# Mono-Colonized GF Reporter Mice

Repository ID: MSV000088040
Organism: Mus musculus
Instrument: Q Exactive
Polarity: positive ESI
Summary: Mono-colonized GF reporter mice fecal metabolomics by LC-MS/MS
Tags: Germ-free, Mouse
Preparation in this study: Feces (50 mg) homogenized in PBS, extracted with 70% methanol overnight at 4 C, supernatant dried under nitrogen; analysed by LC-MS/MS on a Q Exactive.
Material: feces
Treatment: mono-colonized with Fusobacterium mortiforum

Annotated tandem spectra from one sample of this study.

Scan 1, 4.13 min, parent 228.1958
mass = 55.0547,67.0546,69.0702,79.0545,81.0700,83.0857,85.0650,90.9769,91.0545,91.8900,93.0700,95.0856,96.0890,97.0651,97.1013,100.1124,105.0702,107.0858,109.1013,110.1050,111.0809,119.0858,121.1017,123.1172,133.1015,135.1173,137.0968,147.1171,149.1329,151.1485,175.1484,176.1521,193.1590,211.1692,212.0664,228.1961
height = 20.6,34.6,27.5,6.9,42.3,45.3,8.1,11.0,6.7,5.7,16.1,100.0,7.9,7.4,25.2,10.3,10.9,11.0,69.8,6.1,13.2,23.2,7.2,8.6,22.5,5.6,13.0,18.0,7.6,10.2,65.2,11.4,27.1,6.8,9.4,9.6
assignment = C4H7+,C5H7+,C5H9+,C6H7+,C6H9+,C6H11+,C5H9O+,-,C7H7+,-,C7H9+,C7H11+,-,C6H9O+,C7H13+,C6H14N+,C8H9+,C8H11+,C8H13+,-,C7H11O+,C9H11+,C9H13+,C9H15+,C10H13+ (C3H13NO2 lost),C10H15+ (C3H11NO2 lost),-,C11H15+ (C2H11NO2 lost),C11H17+ (C2H9NO2 lost),C11H19+ (C2H7NO2 lost),C13H19+ (2 H2O + NH3 lost),-,C13H21O+ (H2O + NH3 lost),C13H23O2+ (NH3 lost),-,C13H26NO2+ precursor
Annotation: The ion is C13H26NO2+. Likely class: Fatty Acyls.

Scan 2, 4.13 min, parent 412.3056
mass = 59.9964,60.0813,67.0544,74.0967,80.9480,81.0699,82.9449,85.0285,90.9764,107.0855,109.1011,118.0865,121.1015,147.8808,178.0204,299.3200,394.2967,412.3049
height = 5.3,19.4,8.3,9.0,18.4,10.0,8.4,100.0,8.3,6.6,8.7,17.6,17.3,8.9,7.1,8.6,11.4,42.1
assignment = -,C3H10N+,C5H7+,C4H12N+,-,C6H9+,-,C4H5O2+,-,C8H11+,C8H13+,C5H12NO2+,C9H13+,-,-,-,C23H40NO4+ (H2O lost),C23H42NO5+ precursor
Annotation: acylcarnitine; CAR 16:2;O; C23H41NO5; [M+H]+.

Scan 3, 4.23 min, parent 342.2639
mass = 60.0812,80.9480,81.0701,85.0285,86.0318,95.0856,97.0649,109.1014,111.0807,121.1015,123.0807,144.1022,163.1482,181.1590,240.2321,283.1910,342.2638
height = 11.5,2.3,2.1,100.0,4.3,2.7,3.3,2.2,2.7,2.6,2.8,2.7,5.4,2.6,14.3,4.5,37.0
assignment = C3H10N+,-,-,C4H5O2+,-,-,-,-,-,-,-,-,C12H19+,-,C15H30NO+,C16H27O4+ (C3H9N lost),C19H36NO4+ precursor
Annotation: [M+H]+ of CAR 12:1, C19H35NO4 (rule-based lipid annotation).

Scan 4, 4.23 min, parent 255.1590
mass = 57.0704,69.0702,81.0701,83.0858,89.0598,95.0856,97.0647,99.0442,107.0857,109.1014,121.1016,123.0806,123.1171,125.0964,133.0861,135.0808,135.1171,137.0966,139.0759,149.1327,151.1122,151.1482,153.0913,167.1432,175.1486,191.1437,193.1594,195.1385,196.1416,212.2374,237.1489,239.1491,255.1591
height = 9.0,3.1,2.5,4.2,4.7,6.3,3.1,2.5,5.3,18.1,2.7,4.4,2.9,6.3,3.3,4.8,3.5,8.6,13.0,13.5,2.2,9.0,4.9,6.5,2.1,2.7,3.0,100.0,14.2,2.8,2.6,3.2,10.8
assignment = C4H9+,-,-,C6H11+,-,C7H11+,-,-,C8H11+,C8H13+,-,C8H11O+,-,C8H13O+,-,C9H11O+,-,C9H13O+,C8H11O2+,C11H17+,-,C11H19+,C9H13O2+,C11H19O+ (C3H4O3 lost),-,-,-,C12H19O2+ (C2H4O2 lost),-,-,-,-,C14H23O4+ precursor
Annotation: The ion is C14H23O4+.

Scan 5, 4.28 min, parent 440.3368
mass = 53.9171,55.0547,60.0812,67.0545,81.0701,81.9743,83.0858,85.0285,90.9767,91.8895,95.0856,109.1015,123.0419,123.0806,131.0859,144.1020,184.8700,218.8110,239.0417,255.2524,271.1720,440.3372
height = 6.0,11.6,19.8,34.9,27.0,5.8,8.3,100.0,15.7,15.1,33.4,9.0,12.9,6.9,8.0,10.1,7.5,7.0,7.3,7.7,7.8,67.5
assignment = -,C4H7+,C3H10N+,C5H7+,C6H9+,-,C6H11+,C4H5O2+,-,-,C7H11+,C8H13+,-,C8H11O+,C10H11+,C7H14NO2+,-,-,-,-,-,C25H46NO5+ precursor
Annotation: [M+H]+ of CAR 18:2;O, C25H45NO5 (rule-based lipid annotation).
